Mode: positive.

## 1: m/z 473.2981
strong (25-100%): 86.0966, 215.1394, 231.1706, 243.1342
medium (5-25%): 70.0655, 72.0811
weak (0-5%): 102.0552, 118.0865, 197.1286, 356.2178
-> Likely formula C22H40N4O7 ([M+H]+, ion C22H41N4O7+). Observed at 4.6 min.
Annotated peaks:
243.1342 = C11H19N2O4+
231.1706 = C11H23N2O3+
215.1394 = C10H19N2O3+
102.0552 = C4H8NO2+
86.0966 = C5H12N+
72.0811 = C4H10N+
70.0655 = C4H8N+

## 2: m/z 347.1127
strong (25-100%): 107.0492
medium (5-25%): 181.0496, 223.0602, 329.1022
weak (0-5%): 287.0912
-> Likely formula C18H18O7 ([M+H]+, ion C18H19O7+). Observed at 7.9 min.
Annotated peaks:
329.1022 = C18H17O6+ (loss of H2O)
223.0602 = C11H11O5+
181.0496 = C9H9O4+
107.0492 = C7H7O+

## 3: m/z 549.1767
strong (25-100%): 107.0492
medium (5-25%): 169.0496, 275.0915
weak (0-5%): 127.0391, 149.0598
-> Ion formula C30H29O10+; adduct and structure open. Observed at 7.8 min.
Possible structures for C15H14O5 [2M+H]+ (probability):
30% phloretin, O=C(CCc1ccc(O)cc1)c1c(O)cc(O)cc1O
70% other
Annotated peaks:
275.0915 = C15H15O5+
169.0496 = C8H9O4+
107.0492 = C7H7O+

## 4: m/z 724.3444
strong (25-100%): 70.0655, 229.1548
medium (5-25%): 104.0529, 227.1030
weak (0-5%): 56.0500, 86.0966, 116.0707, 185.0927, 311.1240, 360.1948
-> Formula only (level 4): C40H46FN7O3S, [M+H]+. Observed at 5.0 min.
Annotated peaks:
229.1548 = C11H21N2O3+
227.1030 = C11H11N6+
185.0927 = C8H13N2O3+
104.0529 = C4H10NS+
86.0966 = C5H12N+
70.0655 = C4H8N+

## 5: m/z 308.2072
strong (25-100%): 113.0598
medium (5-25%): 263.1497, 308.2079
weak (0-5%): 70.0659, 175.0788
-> Ion formula C14H30NO6+; adduct and structure open. Observed at 5.4 min.
Possible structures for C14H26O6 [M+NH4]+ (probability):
13% C=C(C)C(=O)OCCOCCOCCOCCOCC
87% other
Annotated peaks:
308.2079 = precursor
263.1497 = C12H23O6+ (loss of C2H7N)
113.0598 = C6H9O2+
70.0659 = C4H8N+

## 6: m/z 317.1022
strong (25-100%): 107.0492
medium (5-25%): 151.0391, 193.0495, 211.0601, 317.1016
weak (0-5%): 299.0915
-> Likely formula C17H16O6 ([M+H]+, ion C17H17O6+). Observed at 7.7 min.
Annotated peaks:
317.1016 = precursor
211.0601 = C10H11O5+
193.0495 = C10H9O4+
151.0391 = C8H7O3+
107.0492 = C7H7O+

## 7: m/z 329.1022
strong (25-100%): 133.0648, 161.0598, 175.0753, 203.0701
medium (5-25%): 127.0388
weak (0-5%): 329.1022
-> Ion formula C18H17O6+; adduct and structure open. Observed at 7.6 min.
Annotated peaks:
329.1022 = precursor
203.0701 = C12H11O3+
175.0753 = C11H11O2+
161.0598 = C10H9O2+
133.0648 = C9H9O+
127.0388 = C6H7O3+

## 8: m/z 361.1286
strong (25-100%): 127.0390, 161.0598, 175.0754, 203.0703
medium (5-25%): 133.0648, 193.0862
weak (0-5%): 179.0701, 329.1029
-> Likely formula C19H20O7 ([M+H]+, ion C19H21O7+). Observed at 8.7 min.
Annotated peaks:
329.1029 = C18H17O6+ (loss of CH4O)
203.0703 = C12H11O3+
193.0862 = C11H13O3+
175.0754 = C11H11O2+
161.0598 = C10H9O2+
133.0648 = C9H9O+
127.0390 = C6H7O3+

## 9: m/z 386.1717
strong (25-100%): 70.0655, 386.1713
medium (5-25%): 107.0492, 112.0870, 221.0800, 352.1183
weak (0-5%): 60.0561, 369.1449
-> Formula only (level 4): C20H23N3O5, [M+H]+. Observed at 6.6 min.
Annotated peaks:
386.1713 = precursor
369.1449 = C20H21N2O5+ (loss of NH3)
221.0800 = C12H13O4+
112.0870 = C5H10N3+
107.0492 = C7H7O+
70.0655 = C4H8N+

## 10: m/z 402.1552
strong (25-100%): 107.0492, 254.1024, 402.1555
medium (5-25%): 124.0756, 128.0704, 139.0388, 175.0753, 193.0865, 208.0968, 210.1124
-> Ion formula C21H24NO7+; adduct and structure open. Observed at 6.6 min.
Annotated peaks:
402.1555 = precursor
254.1024 = C12H16NO5+
210.1124 = C11H16NO3+
208.0968 = C11H14NO3+
193.0865 = C11H13O3+
175.0753 = C11H11O2+
139.0388 = C7H7O3+
128.0704 = C6H10NO2+
124.0756 = C7H10NO+
107.0492 = C7H7O+

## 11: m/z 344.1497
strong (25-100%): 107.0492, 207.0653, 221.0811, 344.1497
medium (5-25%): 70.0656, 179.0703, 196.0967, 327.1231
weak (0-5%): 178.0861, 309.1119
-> Ion formula C19H22NO5+; adduct and structure open. Observed at 6.0 min.
Annotated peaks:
344.1497 = precursor
327.1231 = C19H19O5+ (loss of NH3)
309.1119 = C19H17O4+ (loss of H2O + NH3)
221.0811 = C12H13O4+
207.0653 = C11H11O4+
196.0967 = C10H14NO3+
179.0703 = C10H11O3+
107.0492 = C7H7O+
70.0656 = C4H8N+

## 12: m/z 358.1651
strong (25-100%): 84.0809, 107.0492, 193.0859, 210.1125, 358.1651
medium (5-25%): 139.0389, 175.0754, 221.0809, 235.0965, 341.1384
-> Ion formula C20H24NO5+; adduct and structure open. Observed at 6.3 min.
Annotated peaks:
358.1651 = precursor
341.1384 = C20H21O5+ (loss of NH3)
235.0965 = C13H15O4+
221.0809 = C12H13O4+
210.1125 = C11H16NO3+
193.0859 = C11H13O3+
175.0754 = C11H11O2+
139.0389 = C7H7O3+
107.0492 = C7H7O+
84.0809 = C5H10N+

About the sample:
MS platform: Q Exactive
Study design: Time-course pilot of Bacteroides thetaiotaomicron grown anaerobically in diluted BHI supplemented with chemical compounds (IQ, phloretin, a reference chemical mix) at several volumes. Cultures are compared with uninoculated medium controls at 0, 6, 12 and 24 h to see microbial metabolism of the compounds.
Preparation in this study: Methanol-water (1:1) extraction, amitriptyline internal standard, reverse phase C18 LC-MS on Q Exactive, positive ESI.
Treatment: phloretin
Medium: diluted BHI
Setting: anaerobic
Extract: methanol-water (1:1)
Time: 0 h
Run type: medium control
Method: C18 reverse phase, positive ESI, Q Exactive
Study: Bacteroides thetaiotaomicron
Keywords: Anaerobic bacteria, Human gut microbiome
